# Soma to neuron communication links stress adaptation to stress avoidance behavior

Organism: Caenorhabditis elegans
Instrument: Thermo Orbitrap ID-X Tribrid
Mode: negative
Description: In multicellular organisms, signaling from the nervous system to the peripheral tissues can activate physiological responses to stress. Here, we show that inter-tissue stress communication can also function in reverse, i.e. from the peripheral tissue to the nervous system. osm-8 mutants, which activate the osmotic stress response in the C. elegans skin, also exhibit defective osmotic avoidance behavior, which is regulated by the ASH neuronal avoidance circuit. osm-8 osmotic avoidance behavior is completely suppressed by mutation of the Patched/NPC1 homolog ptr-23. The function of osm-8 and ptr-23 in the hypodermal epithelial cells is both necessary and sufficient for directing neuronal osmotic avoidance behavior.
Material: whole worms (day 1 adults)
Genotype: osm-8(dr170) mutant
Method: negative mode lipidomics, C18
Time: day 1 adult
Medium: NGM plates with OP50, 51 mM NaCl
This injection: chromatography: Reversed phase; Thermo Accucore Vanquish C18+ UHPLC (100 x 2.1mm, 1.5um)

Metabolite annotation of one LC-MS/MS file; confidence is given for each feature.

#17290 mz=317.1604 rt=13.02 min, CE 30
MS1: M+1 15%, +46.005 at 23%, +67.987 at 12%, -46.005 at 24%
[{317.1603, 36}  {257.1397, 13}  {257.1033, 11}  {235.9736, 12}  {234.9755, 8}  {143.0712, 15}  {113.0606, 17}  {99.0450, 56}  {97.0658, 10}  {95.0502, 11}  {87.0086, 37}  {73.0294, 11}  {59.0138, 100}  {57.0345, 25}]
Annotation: Best ion formula, uncertain: C15H25O7-.
Annotated peaks: 57.0345 C3H5O-; 59.0138 C2H3O2-; 73.0294 C3H5O2-; 87.0086 C3H3O3-; 95.0502 C6H7O-; 97.0658 C6H9O-; 99.0450 C5H7O2-; 113.0606 C6H9O2-; 143.0712 C7H11O3- (loss of C8H14O4); 257.1033 C12H17O6- (loss of C3H8O); 257.1397 C13H21O5- (loss of C2H4O2); 317.1603 precursor

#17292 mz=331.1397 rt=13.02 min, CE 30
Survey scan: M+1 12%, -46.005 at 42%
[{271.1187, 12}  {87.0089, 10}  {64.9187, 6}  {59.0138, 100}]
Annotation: The ion is C15H23O8-.
Annotated peaks: 59.0138 C2H3O2-; 87.0089 C3H3O3-; 271.1187 C13H19O6- (loss of C2H4O2)

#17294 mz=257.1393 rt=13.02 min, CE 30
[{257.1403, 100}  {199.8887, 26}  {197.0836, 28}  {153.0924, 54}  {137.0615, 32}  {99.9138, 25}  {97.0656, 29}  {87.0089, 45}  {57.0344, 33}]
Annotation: The ion is C13H21O5-.
Annotated peaks: 57.0344 C3H5O-; 87.0089 C3H3O3- (loss of C10H18O2); 97.0656 C6H9O- (loss of C7H12O4); 137.0615 C8H9O2- (loss of C5H12O3); 153.0924 C9H13O2- (loss of C4H8O3); 257.1403 precursor

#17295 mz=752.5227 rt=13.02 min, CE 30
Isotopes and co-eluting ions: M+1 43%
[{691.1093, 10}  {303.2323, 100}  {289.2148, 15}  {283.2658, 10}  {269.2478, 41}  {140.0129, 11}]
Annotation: PE 17:0_20:4, C42H76NO8P, [M-H]-; phosphatidylethanolamine by its class-specific fragments.
Annotated peaks: 269.2478 C17H33O2-; 303.2323 C20H31O2-

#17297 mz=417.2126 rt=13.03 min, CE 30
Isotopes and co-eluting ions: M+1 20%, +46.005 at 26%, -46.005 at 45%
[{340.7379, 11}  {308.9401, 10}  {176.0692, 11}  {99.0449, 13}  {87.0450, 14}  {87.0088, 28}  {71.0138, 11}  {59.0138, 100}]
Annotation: Best ion formula, uncertain: C20H33O9-.
Annotated peaks: 59.0138 C2H3O2-; 71.0138 C3H3O2-; 87.0088 C3H3O3-; 87.0450 C4H7O2-; 99.0449 C5H7O2-

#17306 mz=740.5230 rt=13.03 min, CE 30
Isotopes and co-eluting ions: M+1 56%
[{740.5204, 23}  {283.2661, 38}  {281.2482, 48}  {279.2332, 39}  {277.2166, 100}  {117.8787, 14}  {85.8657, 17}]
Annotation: Ion C41H75NO8P-, likely [M-H]- of C41H76NO8P; structure open. Class: Glycerophospholipids.
Annotated peaks: 277.2166 C18H29O2-; 279.2332 C18H31O2-; 281.2482 C18H33O2-; 740.5204 precursor

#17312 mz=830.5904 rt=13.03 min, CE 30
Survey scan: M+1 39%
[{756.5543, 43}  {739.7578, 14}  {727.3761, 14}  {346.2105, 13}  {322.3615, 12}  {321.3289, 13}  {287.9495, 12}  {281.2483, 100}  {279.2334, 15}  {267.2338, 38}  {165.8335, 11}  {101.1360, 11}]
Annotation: Fragments are those of a phosphatidylcholine. Mass fits PC 17:1_18:1, C43H82NO8P, as [M+CH3COO]-.
Annotated peaks: 267.2338 C17H31O2-; 279.2334 C18H31O2-; 281.2483 C18H33O2-; 756.5543 C42H79NO8P- (loss of C3H6O2)

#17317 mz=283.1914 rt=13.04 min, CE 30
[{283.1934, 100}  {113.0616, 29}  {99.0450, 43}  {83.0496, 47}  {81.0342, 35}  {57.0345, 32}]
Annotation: The ion is C16H27O4-.
Annotated peaks: 57.0345 C3H5O-; 81.0342 C5H5O-; 83.0496 C5H7O-; 99.0450 C5H7O2- (loss of C11H20O2); 113.0616 C6H9O2- (loss of C10H18O2); 283.1934 precursor

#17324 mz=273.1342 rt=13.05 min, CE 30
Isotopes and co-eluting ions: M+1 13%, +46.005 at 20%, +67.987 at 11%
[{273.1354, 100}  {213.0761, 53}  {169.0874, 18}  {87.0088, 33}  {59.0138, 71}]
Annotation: The ion is C13H21O6-.
Annotated peaks: 59.0138 C2H3O2-; 87.0088 C3H3O3- (loss of C10H18O3); 169.0874 C9H13O3- (loss of C4H8O3); 213.0761 C10H13O5- (loss of C3H8O); 273.1354 precursor

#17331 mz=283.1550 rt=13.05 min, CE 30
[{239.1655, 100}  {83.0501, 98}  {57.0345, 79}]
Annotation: The ion is C15H23O5-.
Annotated peaks: 57.0345 C3H5O-; 83.0501 C5H7O-; 239.1655 C14H23O3- (loss of CO2)

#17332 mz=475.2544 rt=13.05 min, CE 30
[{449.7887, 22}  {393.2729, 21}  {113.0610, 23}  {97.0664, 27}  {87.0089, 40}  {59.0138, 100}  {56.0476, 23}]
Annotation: The ion is C23H39O10-.
Annotated peaks: 59.0138 C2H3O2-; 87.0089 C3H3O3-; 97.0664 C6H9O-; 113.0610 C6H9O2-

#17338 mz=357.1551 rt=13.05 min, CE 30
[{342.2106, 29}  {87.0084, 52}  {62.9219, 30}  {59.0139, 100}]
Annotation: The ion is C17H25O8-.
Annotated peaks: 59.0139 C2H3O2-; 87.0084 C3H3O3-

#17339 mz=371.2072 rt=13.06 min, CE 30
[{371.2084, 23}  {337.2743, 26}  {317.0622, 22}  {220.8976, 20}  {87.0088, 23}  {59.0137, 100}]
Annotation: The ion is C19H31O7-.
Annotated peaks: 59.0137 C2H3O2-; 87.0088 C3H3O3-; 371.2084 precursor

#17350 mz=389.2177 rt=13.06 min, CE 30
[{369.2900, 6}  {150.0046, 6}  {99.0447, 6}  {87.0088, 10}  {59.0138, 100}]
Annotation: The ion is C19H33O8-.
Annotated peaks: 59.0138 C2H3O2-; 87.0088 C3H3O3-; 99.0447 C5H7O2-

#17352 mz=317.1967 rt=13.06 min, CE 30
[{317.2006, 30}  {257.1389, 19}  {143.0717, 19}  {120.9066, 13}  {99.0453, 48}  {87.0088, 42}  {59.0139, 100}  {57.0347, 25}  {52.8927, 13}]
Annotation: The ion is C16H29O6-.
Annotated peaks: 57.0347 C3H5O-; 59.0139 C2H3O2-; 87.0088 C3H3O3-; 99.0453 C5H7O2-; 143.0717 C7H11O3- (loss of C9H18O3); 257.1389 C13H21O5- (loss of C3H8O); 317.2006 precursor

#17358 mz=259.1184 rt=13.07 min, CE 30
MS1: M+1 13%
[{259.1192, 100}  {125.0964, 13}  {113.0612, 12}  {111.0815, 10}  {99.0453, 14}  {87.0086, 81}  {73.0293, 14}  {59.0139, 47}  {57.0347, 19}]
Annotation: The ion is C12H19O6-.
Annotated peaks: 57.0347 C3H5O-; 59.0139 C2H3O2-; 73.0293 C3H5O2- (loss of C9H14O4); 87.0086 C3H3O3- (loss of C9H16O3); 99.0453 C5H7O2- (loss of C7H12O4); 111.0815 C7H11O- (loss of C5H8O5); 113.0612 C6H9O2- (loss of C6H10O4); 125.0964 C8H13O- (loss of C4H6O5); 259.1192 precursor

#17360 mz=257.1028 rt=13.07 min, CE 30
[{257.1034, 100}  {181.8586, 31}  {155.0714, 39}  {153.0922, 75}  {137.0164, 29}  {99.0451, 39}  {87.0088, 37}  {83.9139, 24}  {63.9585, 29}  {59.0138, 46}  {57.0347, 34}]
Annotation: The ion is C12H17O6-.
Annotated peaks: 57.0347 C3H5O-; 59.0138 C2H3O2- (loss of C10H14O4); 87.0088 C3H3O3- (loss of C9H14O3); 99.0451 C5H7O2- (loss of C7H10O4); 153.0922 C9H13O2- (loss of C3H4O4); 155.0714 C8H11O3- (loss of C4H6O3); 257.1034 precursor

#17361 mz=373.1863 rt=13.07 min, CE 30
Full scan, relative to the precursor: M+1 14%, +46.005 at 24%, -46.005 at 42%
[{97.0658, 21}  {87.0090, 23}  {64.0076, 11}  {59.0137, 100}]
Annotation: The ion is C18H29O8-.
Annotated peaks: 59.0137 C2H3O2-; 87.0090 C3H3O3-; 97.0658 C6H9O-

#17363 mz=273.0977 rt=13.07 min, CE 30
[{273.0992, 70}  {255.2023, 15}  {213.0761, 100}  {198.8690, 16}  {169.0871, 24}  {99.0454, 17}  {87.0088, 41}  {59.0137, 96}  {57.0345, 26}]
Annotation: The ion is C12H17O7-.
Annotated peaks: 57.0345 C3H5O-; 59.0137 C2H3O2-; 87.0088 C3H3O3- (loss of C9H14O4); 99.0454 C5H7O2- (loss of C7H10O5); 169.0871 C9H13O3- (loss of C3H4O4); 213.0761 C10H13O5- (loss of C2H4O2); 273.0992 precursor

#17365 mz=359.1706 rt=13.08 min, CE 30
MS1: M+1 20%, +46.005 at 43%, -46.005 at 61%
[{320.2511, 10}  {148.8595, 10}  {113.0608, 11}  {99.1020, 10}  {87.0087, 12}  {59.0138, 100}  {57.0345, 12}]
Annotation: The ion is C17H27O8-.
Annotated peaks: 57.0345 C3H5O-; 59.0138 C2H3O2-; 87.0087 C3H3O3-; 113.0608 C6H9O2-

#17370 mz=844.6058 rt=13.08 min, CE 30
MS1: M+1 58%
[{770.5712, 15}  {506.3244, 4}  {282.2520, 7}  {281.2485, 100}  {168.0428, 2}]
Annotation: Fragments are those of a phosphatidylcholine. Mass fits PC 18:1_18:1, C44H84NO8P, as [M+CH3COO]-.
Annotated peaks: 281.2485 C18H33O2-; 506.3244 C25H49NO7P-; 770.5712 C43H81NO8P- (loss of C3H6O2)

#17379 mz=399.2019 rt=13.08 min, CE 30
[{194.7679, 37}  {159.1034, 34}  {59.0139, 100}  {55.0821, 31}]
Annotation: The ion is C20H31O8-.
Annotated peaks: 59.0139 C2H3O2-; 159.1034 C8H15O3-

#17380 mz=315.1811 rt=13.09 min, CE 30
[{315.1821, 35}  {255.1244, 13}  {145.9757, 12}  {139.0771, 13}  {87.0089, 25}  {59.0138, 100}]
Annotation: The ion is C16H27O6-.
Annotated peaks: 59.0138 C2H3O2-; 87.0089 C3H3O3-; 139.0771 C8H11O2- (loss of C8H16O4); 255.1244 C13H19O5- (loss of C3H8O); 315.1821 precursor

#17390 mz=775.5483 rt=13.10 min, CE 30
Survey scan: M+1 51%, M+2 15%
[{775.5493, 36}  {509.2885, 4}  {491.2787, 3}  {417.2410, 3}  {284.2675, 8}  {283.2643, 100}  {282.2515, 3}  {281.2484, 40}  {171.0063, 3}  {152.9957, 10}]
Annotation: phosphatidylglycerol (or its isomer BMP); PG 18:0_18:1; C42H81O10P; [M-H]-.
Annotated peaks: 152.9957 C3H6O5P-; 281.2484 C18H33O2-; 283.2643 C18H35O2-; 775.5493 precursor

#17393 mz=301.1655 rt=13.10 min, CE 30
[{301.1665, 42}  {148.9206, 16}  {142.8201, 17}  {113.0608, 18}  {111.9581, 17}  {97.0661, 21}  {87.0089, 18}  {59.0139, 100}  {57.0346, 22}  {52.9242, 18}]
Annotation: The ion is C15H25O6-.
Annotated peaks: 57.0346 C3H5O-; 59.0139 C2H3O2-; 87.0089 C3H3O3-; 97.0661 C6H9O-; 113.0608 C6H9O2- (loss of C9H16O4); 301.1665 precursor

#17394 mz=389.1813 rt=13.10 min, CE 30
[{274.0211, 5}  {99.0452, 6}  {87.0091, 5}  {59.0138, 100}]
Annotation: The ion is C18H29O9-.
Annotated peaks: 59.0138 C2H3O2-; 87.0091 C3H3O3-; 99.0452 C5H7O2-

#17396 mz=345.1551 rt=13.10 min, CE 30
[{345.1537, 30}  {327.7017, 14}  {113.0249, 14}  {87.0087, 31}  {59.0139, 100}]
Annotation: The ion is C16H25O8-.
Annotated peaks: 59.0139 C2H3O2-; 87.0087 C3H3O3-; 113.0249 C5H5O3-; 345.1537 precursor

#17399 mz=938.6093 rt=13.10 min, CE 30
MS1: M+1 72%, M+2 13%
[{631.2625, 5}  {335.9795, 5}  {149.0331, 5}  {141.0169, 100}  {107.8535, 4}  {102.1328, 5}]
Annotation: No confident match or formula.

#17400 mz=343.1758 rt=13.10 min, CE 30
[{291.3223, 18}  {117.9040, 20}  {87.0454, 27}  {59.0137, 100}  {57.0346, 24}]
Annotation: The ion is C17H27O7-.
Annotated peaks: 57.0346 C3H5O-; 59.0137 C2H3O2-; 87.0454 C4H7O2-

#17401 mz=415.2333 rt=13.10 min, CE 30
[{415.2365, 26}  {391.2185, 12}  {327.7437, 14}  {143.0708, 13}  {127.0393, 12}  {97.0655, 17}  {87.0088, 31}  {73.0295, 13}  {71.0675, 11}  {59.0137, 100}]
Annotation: The ion is C21H35O8-.
Annotated peaks: 59.0137 C2H3O2-; 73.0295 C3H5O2-; 87.0088 C3H3O3-; 97.0655 C6H9O-; 127.0393 C6H7O3-; 143.0708 C7H11O3-; 415.2365 precursor

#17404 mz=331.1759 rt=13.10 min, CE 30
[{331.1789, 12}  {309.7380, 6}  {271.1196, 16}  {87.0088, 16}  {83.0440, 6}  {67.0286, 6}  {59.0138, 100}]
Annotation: The ion is C16H27O7-.
Annotated peaks: 59.0138 C2H3O2-; 87.0088 C3H3O3-; 271.1196 C13H19O6- (loss of C3H8O); 331.1789 precursor

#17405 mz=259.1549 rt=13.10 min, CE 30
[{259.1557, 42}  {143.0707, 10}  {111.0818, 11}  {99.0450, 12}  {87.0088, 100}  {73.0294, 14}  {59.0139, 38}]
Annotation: The ion is C13H23O5-.
Annotated peaks: 59.0139 C2H3O2-; 73.0294 C3H5O2- (loss of C10H18O3); 87.0088 C3H3O3- (loss of C10H20O2); 99.0450 C5H7O2- (loss of C8H16O3); 111.0818 C7H11O- (loss of C6H12O4); 143.0707 C7H11O3- (loss of C6H12O2); 259.1557 precursor

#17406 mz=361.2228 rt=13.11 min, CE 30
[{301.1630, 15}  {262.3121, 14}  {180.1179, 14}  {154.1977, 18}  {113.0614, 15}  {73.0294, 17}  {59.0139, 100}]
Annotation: The ion is C18H33O7-.
Annotated peaks: 59.0139 C2H3O2-; 73.0294 C3H5O2-; 113.0614 C6H9O2-
